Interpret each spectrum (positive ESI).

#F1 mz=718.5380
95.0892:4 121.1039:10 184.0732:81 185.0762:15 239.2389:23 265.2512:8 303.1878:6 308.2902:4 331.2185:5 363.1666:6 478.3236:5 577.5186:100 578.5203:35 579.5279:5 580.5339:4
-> Composition C39H77NO8P+; not identified further. Class: Glycerophospholipids. Eluted at 8.0 min.

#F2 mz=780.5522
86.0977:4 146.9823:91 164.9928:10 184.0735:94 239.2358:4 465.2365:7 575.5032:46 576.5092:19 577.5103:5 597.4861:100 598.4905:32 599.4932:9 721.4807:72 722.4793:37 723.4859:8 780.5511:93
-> Composition C42H80NNaO8P+; not identified further. Eluted at 8.5 min.

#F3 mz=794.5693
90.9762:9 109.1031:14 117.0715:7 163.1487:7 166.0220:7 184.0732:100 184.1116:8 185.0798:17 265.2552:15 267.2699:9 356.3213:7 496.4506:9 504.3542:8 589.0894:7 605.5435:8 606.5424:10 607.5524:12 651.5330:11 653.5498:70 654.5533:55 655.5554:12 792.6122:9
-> Composition C45H81NO8P+; not identified further. Eluted at 8.9 min.

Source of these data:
Organism or sample type: Homo sapiens
Mass spectrometer: maXis
Material: breast milk
Extract: methanol-water (4:1)
Clinical group: healthy
Method: positive ESI, C18 RP-UPLC, maXis Impact, 5 uL injection
MassIVE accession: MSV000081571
